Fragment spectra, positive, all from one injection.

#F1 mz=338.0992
72.992  0.030 C2HO3+; 232.928  0.028; 320.089  0.162 C17H15NNaO4+ (loss of H2O); 338.100  1.000 C17H17NNaO5+ precursor
Ion C17H17NNaO5+, likely [M+Na]+ of C17H17NO5; structure open. This ion alone may not settle the call. Retention time: 3.9 min.

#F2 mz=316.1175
105.034  0.052 C7H5O+; 149.060  0.387 C9H9O2+; 150.063  0.041; 173.791  0.028; 232.928  0.169; 250.940  0.046; 282.889  0.034; 284.091  1.000 C16H14NO4+ (loss of CH4O); 285.095  0.059; 301.090  0.178; 302.101  0.815 C16H16NO5+ (loss of CH2); 303.103  0.064
Ion C17H18NO5+, likely [M+H]+ of C17H17NO5; structure open. Retention time: 3.9 min.

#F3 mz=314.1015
80.948  0.023; 82.039  0.016; 84.960  0.032; 108.103  0.015; 149.059  0.203 C9H9O2+; 215.749  0.019; 232.927  0.034; 250.938  0.083; 268.911  0.024; 282.075  0.114 C16H12NO4+ (loss of CH4O); 286.071  0.023; 287.818  0.018; 300.086  1.000 C16H14NO5+ (loss of CH2); 301.090  0.088
Ion C17H16NO5+, likely [M+H]+ of C17H15NO5; structure open. Retention time: 4.0 min.
Possible structures for C17H15NO5 [M+H]+ (probability): methyl 4-[(3-oxo-4H-1,4-benzoxazin-6-yl)oxymethyl]benzoate, COC(=O)c1ccc(COc2ccc3c(c2)NC(=O)CO3)cc1 0.22; not listed 0.78

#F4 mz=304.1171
187.099  0.022; 189.115  0.015; 202.086  0.013; 215.094  0.073; 216.102  0.150 C13H14NO2+ (loss of C3H4O3); 228.102  0.012; 244.097  0.097 C14H14NO3+ (loss of C2H4O2); 245.100  0.014; 246.112  0.015; 256.097  0.048 C15H14NO3+ (loss of CH4O2); 258.112  1.000 C15H16NO3+ (loss of CH2O2); 259.115  0.090; 286.106  0.010; 304.117  0.959 C16H18NO5+ precursor
Ion C16H18NO5+, likely [M+H]+ of C16H17NO5; structure open. Retention time: 4.1 min.

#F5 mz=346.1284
72.940  0.018; 80.948  0.111; 90.977  0.038; 156.010  0.028; 162.021  0.025; 212.060  0.022; 231.953  0.019; 253.875  0.022; 254.271  0.019; 300.086  1.000 C16H14NO5+ (loss of C2H6O); 300.120  0.040; 301.088  0.041; 316.736  0.024; 318.097  0.520 C16H16NO6+ (loss of C2H4); 319.101  0.028
Ion C18H20NO6+, likely [M+H]+ of C18H19NO6; structure open. Retention time: 4.2 min.

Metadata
MS platform: Q Exactive
Preparation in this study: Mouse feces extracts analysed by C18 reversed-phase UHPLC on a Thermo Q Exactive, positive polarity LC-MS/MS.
Sample metadata: run type: standard
Data set: SEED - Fpr1
